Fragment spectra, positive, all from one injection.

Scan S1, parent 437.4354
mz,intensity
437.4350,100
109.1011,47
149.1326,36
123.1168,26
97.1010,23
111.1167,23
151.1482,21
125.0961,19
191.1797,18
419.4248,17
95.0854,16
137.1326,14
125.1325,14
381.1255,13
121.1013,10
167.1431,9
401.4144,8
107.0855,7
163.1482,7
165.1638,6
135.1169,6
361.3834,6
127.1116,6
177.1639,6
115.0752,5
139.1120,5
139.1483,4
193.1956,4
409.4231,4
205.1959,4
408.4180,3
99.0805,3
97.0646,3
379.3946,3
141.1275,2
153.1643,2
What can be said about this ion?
The ion is C29H57O2+. Observed at 52.4 min.
Peaks:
- 95.0854 = C7H11+
- 97.0646 = C6H9O+
- 97.1010 = C7H13+
- 99.0805 = C6H11O+
- 107.0855 = C8H11+
- 109.1011 = C8H13+
- 111.1167 = C8H15+
- 115.0752 = C6H11O2+
- 121.1013 = C9H13+
- 123.1168 = C9H15+
- 125.0961 = C8H13O+
- 125.1325 = C9H17+
- 127.1116 = C8H15O+
- 135.1169 = C10H15+
- 137.1326 = C10H17+
- 139.1120 = C9H15O+
- 139.1483 = C10H19+
- 141.1275 = C9H17O+
- 149.1326 = C11H17+
- 151.1482 = C11H19+
- 153.1643 = C11H21+
- 163.1482 = C12H19+
- 165.1638 = C12H21+
- 167.1431 = C11H19O+
- 177.1639 = C13H21+
- 191.1797 = C14H23+
- 193.1956 = C14H25+
- 205.1959 = C15H25+
- 361.3834 = C26H49+ (loss of C3H8O2)
- 379.3946 = C26H51O+ (loss of C3H6O)
- 401.4144 = C29H53+ (loss of 2 H2O)
- 419.4248 = C29H55O+ (loss of H2O)
- 437.4350 = C29H57O2+ (precursor)

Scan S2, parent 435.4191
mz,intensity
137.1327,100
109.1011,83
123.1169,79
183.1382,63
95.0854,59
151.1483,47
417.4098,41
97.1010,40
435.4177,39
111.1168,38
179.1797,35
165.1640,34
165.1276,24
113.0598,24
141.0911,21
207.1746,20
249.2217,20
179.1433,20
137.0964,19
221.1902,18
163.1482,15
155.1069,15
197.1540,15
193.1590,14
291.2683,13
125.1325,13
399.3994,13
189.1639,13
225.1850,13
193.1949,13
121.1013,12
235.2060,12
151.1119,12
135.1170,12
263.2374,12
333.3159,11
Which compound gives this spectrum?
The ion is C29H55O2+. Observed at 52.9 min.
Peaks:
- 95.0854 = C7H11+
- 97.1010 = C7H13+
- 109.1011 = C8H13+
- 111.1168 = C8H15+
- 113.0598 = C6H9O2+
- 121.1013 = C9H13+
- 123.1169 = C9H15+
- 125.1325 = C9H17+
- 135.1170 = C10H15+
- 137.0964 = C9H13O+
- 137.1327 = C10H17+
- 141.0911 = C8H13O2+
- 151.1119 = C10H15O+
- 151.1483 = C11H19+
- 155.1069 = C9H15O2+
- 163.1482 = C12H19+
- 165.1276 = C11H17O+
- 165.1640 = C12H21+
- 179.1433 = C12H19O+
- 179.1797 = C13H23+
- 183.1382 = C11H19O2+
- 189.1639 = C14H21+
- 193.1590 = C13H21O+
- 193.1949 = C14H25+
- 197.1540 = C12H21O2+
- 207.1746 = C14H23O+
- 221.1902 = C15H25O+
- 225.1850 = C14H25O2+
- 235.2060 = C16H27O+
- 249.2217 = C17H29O+ (loss of C12H26O)
- 263.2374 = C18H31O+ (loss of C11H24O)
- 291.2683 = C20H35O+ (loss of C9H20O)
- 333.3159 = C23H41O+ (loss of C6H14O)
- 399.3994 = C29H51+ (loss of 2 H2O)
- 417.4098 = C29H53O+ (loss of H2O)
- 435.4177 = C29H55O2+ (precursor)

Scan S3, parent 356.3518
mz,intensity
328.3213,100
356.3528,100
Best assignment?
The ion is C22H46NO2+. Observed at 53.0 min.
Peaks:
- 328.3213 = C20H42NO2+ (loss of C2H4)
- 356.3528 = C22H46NO2+ (precursor)

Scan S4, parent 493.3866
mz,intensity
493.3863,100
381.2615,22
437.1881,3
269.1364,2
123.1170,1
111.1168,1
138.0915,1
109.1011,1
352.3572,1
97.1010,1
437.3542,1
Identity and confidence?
C28H54NaO5+; most likely C28H54O5 as [M+Na]+. No structure assigned. Observed at 53.4 min.
Structure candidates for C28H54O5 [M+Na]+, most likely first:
- dioctyl 2-(8-hydroxyoctyl)-2-methylpropanedioate, CCCCCCCCOC(=O)C(C)(CCCCCCCCO)C(=O)OCCCCCCCC: 0.05
- 2-ethylhexyl 6-[6-(2-ethylhexoxy)-6-oxohexoxy]hexanoate, CCCCC(CC)COC(=O)CCCCCOCCCCCC(=O)OCC(CC)CCCC: 0.05
- something else: 0.90
Peaks:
- 97.1010 = C7H13+
- 109.1011 = C8H13+
- 111.1168 = C8H15+
- 123.1170 = C9H15+
- 269.1364 = C12H22NaO5+
- 381.2615 = C20H38NaO5+ (loss of C8H16)
- 493.3863 = C28H54NaO5+ (precursor)

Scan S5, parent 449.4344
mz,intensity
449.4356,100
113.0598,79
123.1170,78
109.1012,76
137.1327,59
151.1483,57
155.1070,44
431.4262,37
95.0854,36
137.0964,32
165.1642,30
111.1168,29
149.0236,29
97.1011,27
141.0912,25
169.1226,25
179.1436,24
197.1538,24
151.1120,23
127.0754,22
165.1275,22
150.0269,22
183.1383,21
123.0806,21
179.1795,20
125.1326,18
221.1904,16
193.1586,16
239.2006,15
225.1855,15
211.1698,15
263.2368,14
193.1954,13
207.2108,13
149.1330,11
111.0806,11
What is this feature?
Formula only (level 4): ion C30H57O2+; adduct uncertain. Observed at 53.5 min.
Peaks:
- 95.0854 = C7H11+
- 97.1011 = C7H13+
- 109.1012 = C8H13+
- 111.0806 = C7H11O+
- 111.1168 = C8H15+
- 113.0598 = C6H9O2+
- 123.0806 = C8H11O+
- 123.1170 = C9H15+
- 125.1326 = C9H17+
- 127.0754 = C7H11O2+
- 137.0964 = C9H13O+
- 137.1327 = C10H17+
- 141.0912 = C8H13O2+
- 149.1330 = C11H17+
- 151.1120 = C10H15O+
- 151.1483 = C11H19+
- 155.1070 = C9H15O2+
- 165.1275 = C11H17O+
- 165.1642 = C12H21+
- 169.1226 = C10H17O2+
- 179.1436 = C12H19O+
- 179.1795 = C13H23+
- 183.1383 = C11H19O2+
- 193.1586 = C13H21O+
- 193.1954 = C14H25+
- 197.1538 = C12H21O2+
- 207.2108 = C15H27+
- 211.1698 = C13H23O2+
- 221.1904 = C15H25O+
- 225.1855 = C14H25O2+
- 239.2006 = C15H27O2+
- 263.2368 = C18H31O+ (loss of C12H26O)
- 431.4262 = C30H55O+ (loss of H2O)
- 449.4356 = C30H57O2+ (precursor)

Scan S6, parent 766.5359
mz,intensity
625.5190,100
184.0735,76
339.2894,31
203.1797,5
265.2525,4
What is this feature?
The ion is C43H77NO8P+. Observed at 53.9 min.
Peaks:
- 184.0735 = C5H15NO4P+
- 203.1797 = C15H23+
- 265.2525 = C18H33O+
- 339.2894 = C21H39O3+
- 625.5190 = C41H69O4+ (loss of C2H8NO4P)

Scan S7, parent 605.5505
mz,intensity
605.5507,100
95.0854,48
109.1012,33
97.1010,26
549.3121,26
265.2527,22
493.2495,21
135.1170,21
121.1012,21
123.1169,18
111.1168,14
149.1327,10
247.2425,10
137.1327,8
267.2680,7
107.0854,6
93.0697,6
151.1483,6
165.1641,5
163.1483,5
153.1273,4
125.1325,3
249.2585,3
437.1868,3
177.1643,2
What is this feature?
The ion is C39H73O4+. Class: Glycerolipids. Observed at 54.0 min.
Peaks:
- 93.0697 = C7H9+
- 95.0854 = C7H11+
- 97.1010 = C7H13+
- 107.0854 = C8H11+
- 109.1012 = C8H13+
- 111.1168 = C8H15+
- 121.1012 = C9H13+
- 123.1169 = C9H15+
- 125.1325 = C9H17+
- 135.1170 = C10H15+
- 137.1327 = C10H17+
- 149.1327 = C11H17+
- 151.1483 = C11H19+
- 153.1273 = C10H17O+
- 163.1483 = C12H19+
- 165.1641 = C12H21+
- 177.1643 = C13H21+
- 247.2425 = C18H31+
- 249.2585 = C18H33+
- 265.2527 = C18H33O+
- 267.2680 = C18H35O+
- 605.5507 = C39H73O4+ (precursor)

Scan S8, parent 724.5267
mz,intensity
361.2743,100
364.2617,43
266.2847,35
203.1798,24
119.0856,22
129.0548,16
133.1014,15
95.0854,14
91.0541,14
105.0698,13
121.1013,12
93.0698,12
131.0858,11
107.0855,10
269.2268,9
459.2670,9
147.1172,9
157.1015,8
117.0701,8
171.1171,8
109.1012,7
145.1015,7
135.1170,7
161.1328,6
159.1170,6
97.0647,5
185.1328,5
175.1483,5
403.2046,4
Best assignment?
The ion is C41H75NO7P+. Observed at 55.2 min.
Peaks:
- 91.0541 = C7H7+
- 93.0698 = C7H9+
- 95.0854 = C7H11+
- 97.0647 = C6H9O+
- 105.0698 = C8H9+
- 107.0855 = C8H11+
- 109.1012 = C8H13+
- 117.0701 = C9H9+
- 119.0856 = C9H11+
- 121.1013 = C9H13+
- 129.0548 = C6H9O3+
- 131.0858 = C10H11+
- 133.1014 = C10H13+
- 135.1170 = C10H15+
- 145.1015 = C11H13+
- 147.1172 = C11H15+
- 157.1015 = C12H13+
- 159.1170 = C12H15+
- 161.1328 = C12H17+
- 171.1171 = C13H15+
- 175.1483 = C13H19+
- 185.1328 = C14H17+
- 203.1798 = C15H23+
- 266.2847 = C18H36N+
- 269.2268 = C20H29+
- 361.2743 = C23H37O3+
- 364.2617 = C18H39NO4P+

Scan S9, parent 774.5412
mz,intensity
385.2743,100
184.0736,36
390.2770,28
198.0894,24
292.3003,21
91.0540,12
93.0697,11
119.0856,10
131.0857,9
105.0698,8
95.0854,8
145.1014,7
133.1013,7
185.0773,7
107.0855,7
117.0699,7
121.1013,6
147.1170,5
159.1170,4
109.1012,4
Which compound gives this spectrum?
The ion is C45H77NO7P+. Class: Glycerophospholipids. Observed at 55.8 min.
Peaks:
- 91.0540 = C7H7+
- 93.0697 = C7H9+
- 95.0854 = C7H11+
- 105.0698 = C8H9+
- 107.0855 = C8H11+
- 109.1012 = C8H13+
- 117.0699 = C9H9+
- 119.0856 = C9H11+
- 121.1013 = C9H13+
- 131.0857 = C10H11+
- 133.1013 = C10H13+
- 145.1014 = C11H13+
- 147.1170 = C11H15+
- 159.1170 = C12H15+
- 184.0736 = C5H15NO4P+
- 198.0894 = C6H17NO4P+
- 292.3003 = C20H38N+
- 385.2743 = C25H37O3+
- 390.2770 = C20H41NO4P+

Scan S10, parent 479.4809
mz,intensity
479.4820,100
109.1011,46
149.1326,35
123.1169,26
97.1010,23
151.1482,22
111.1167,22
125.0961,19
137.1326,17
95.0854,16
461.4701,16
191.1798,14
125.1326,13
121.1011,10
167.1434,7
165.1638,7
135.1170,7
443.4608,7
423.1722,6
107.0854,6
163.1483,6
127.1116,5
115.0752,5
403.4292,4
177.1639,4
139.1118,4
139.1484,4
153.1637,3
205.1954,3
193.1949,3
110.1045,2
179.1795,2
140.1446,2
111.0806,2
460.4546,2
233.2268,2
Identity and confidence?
The ion is best explained as C32H63O2+. Observed at 57.5 min.
Peaks:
- 95.0854 = C7H11+
- 97.1010 = C7H13+
- 107.0854 = C8H11+
- 109.1011 = C8H13+
- 111.0806 = C7H11O+
- 111.1167 = C8H15+
- 115.0752 = C6H11O2+
- 121.1011 = C9H13+
- 123.1169 = C9H15+
- 125.0961 = C8H13O+
- 125.1326 = C9H17+
- 127.1116 = C8H15O+
- 135.1170 = C10H15+
- 137.1326 = C10H17+
- 139.1118 = C9H15O+
- 139.1484 = C10H19+
- 149.1326 = C11H17+
- 151.1482 = C11H19+
- 153.1637 = C11H21+
- 163.1483 = C12H19+
- 165.1638 = C12H21+
- 167.1434 = C11H19O+
- 177.1639 = C13H21+
- 179.1795 = C13H23+
- 191.1798 = C14H23+
- 193.1949 = C14H25+
- 205.1954 = C15H25+
- 233.2268 = C17H29+
- 403.4292 = C29H55+ (loss of C3H8O2)
- 443.4608 = C32H59+ (loss of 2 H2O)
- 461.4701 = C32H61O+ (loss of H2O)
- 479.4820 = C32H63O2+ (precursor)

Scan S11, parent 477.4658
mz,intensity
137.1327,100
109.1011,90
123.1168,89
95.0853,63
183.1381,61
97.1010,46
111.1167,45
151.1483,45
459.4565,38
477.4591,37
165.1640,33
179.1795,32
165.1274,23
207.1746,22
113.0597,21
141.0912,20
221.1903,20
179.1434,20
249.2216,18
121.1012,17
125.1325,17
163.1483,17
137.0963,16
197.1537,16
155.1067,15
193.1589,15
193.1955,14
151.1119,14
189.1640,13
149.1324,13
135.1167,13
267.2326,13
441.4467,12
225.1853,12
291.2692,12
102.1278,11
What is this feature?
The ion is C32H61O2+. Observed at 57.6 min.
Peaks:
- 95.0853 = C7H11+
- 97.1010 = C7H13+
- 109.1011 = C8H13+
- 111.1167 = C8H15+
- 113.0597 = C6H9O2+
- 121.1012 = C9H13+
- 123.1168 = C9H15+
- 125.1325 = C9H17+
- 135.1167 = C10H15+
- 137.0963 = C9H13O+
- 137.1327 = C10H17+
- 141.0912 = C8H13O2+
- 149.1324 = C11H17+
- 151.1119 = C10H15O+
- 151.1483 = C11H19+
- 155.1067 = C9H15O2+
- 163.1483 = C12H19+
- 165.1274 = C11H17O+
- 165.1640 = C12H21+
- 179.1434 = C12H19O+
- 179.1795 = C13H23+
- 183.1381 = C11H19O2+
- 189.1640 = C14H21+
- 193.1589 = C13H21O+
- 193.1955 = C14H25+
- 197.1537 = C12H21O2+
- 207.1746 = C14H23O+
- 221.1903 = C15H25O+
- 225.1853 = C14H25O2+
- 249.2216 = C17H29O+
- 267.2326 = C17H31O2+
- 291.2692 = C20H35O+ (loss of C12H26O)
- 441.4467 = C32H57+ (loss of 2 H2O)
- 459.4565 = C32H59O+ (loss of H2O)

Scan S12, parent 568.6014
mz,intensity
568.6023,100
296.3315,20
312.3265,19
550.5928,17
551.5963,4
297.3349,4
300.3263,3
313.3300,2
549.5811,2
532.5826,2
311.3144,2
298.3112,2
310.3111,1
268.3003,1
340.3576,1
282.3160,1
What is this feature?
C37H78NO2+; most likely C37H77NO2 as [M+H]+. No structure assigned. Observed at 57.7 min.
Structure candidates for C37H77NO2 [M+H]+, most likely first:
- 1-[2-hydroxyoctadecyl(methyl)amino]octadecan-2-ol, CCCCCCCCCCCCCCCCC(O)CN(C)CC(O)CCCCCCCCCCCCCCCC: 0.41
- CCCCCCCCCCCCCCCCCC[N+](C)([O-])CC(O)CCCCCCCCCCCCCCCC (in silico): 0.06
- something else: 0.53
Peaks:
- 268.3003 = C18H38N+
- 282.3160 = C19H40N+
- 296.3315 = C20H42N+
- 298.3112 = C19H40NO+
- 300.3263 = C19H42NO+
- 310.3111 = C20H40NO+
- 312.3265 = C20H42NO+
- 340.3576 = C22H46NO+
- 532.5826 = C37H74N+ (loss of 2 H2O)
- 550.5928 = C37H76NO+ (loss of H2O)
- 568.6023 = C37H78NO2+ (precursor)

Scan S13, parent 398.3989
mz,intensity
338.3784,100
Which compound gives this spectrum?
C25H52NO2+; most likely C25H51NO2 as [M+H]+. No structure assigned. Observed at 57.8 min.
Peaks:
- 338.3784 = C23H48N+ (loss of C2H4O2)

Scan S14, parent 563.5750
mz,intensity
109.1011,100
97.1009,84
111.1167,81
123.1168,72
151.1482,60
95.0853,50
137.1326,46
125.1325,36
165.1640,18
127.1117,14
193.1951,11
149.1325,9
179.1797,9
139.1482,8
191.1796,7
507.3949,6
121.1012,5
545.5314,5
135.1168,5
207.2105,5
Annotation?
C38H75O2+; most likely C38H74O2 as [M+H]+. No structure assigned. Observed at 57.9 min.
Peaks:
- 95.0853 = C7H11+
- 97.1009 = C7H13+
- 109.1011 = C8H13+
- 111.1167 = C8H15+
- 121.1012 = C9H13+
- 123.1168 = C9H15+
- 125.1325 = C9H17+
- 127.1117 = C8H15O+
- 135.1168 = C10H15+
- 137.1326 = C10H17+
- 139.1482 = C10H19+
- 149.1325 = C11H17+
- 151.1482 = C11H19+
- 165.1640 = C12H21+
- 179.1797 = C13H23+
- 191.1796 = C14H23+
- 193.1951 = C14H25+
- 207.2105 = C15H27+

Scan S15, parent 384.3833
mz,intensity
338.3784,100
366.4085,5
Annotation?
The ion is C24H50NO2+. Class: Carboxylic acids and derivatives. Observed at 58.6 min.
Structure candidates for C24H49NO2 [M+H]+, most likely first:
- 2-(11-methyldodecylamino)undecanoic acid, CCCCCCCCCC(NCCCCCCCCCCC(C)C)C(=O)O: 0.30
- 2-(dodecylamino)dodecanoic acid, CCCCCCCCCCCCNC(CCCCCCCCCC)C(=O)O: 0.06
- 4-methyl-2-(octadecylamino)pentanoic acid, CCCCCCCCCCCCCCCCCCNC(CC(C)C)C(=O)O: 0.03
- something else: 0.61
Peaks:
- 338.3784 = C23H48N+ (loss of CH2O2)

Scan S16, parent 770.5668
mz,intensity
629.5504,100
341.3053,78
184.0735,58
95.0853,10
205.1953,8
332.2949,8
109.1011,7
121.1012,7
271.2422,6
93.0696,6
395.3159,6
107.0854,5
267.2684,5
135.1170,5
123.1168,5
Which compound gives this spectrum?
The ion is C43H81NO8P+. Observed at 58.9 min.
Peaks:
- 93.0696 = C7H9+
- 95.0853 = C7H11+
- 107.0854 = C8H11+
- 109.1011 = C8H13+
- 121.1012 = C9H13+
- 123.1168 = C9H15+
- 135.1170 = C10H15+
- 184.0735 = C5H15NO4P+
- 205.1953 = C15H25+
- 267.2684 = C18H35O+
- 271.2422 = C20H31+
- 332.2949 = C22H38NO+
- 341.3053 = C21H41O3+
- 395.3159 = C24H43O4+
- 629.5504 = C41H73O4+ (loss of C2H8NO4P)

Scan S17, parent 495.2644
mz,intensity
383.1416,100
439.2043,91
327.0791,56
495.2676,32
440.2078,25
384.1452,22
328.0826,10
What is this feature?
The ion is C30H40O4P+. May be an in-source fragment. Observed at 59.1 min.
Peaks:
- 327.0791 = C18H16O4P+ (loss of C12H24)
- 383.1416 = C22H24O4P+ (loss of C8H16)
- 439.2043 = C26H32O4P+ (loss of C4H8)
- 495.2676 = C30H40O4P+ (precursor)

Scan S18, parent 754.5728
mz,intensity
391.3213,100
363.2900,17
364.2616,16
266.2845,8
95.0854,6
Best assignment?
The ion is C43H81NO7P+. Class: Glycerophospholipids. Observed at 60.0 min.
Peaks:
- 95.0854 = C7H11+
- 266.2845 = C18H36N+
- 363.2900 = C23H39O3+
- 364.2616 = C18H39NO4P+
- 391.3213 = C25H43O3+

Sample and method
Species: Homo sapiens
MS platform: LTQ Orbitrap Velos
This injection: material: primary human microvascular endothelial cells; extract: MPLEx chloroform phase (lipids); treatment: icMERS-CoV infection; time: 36 h; method: lipidomics, positive mode, HSS T3 column, LTQ Orbitrap Velos
Dataset: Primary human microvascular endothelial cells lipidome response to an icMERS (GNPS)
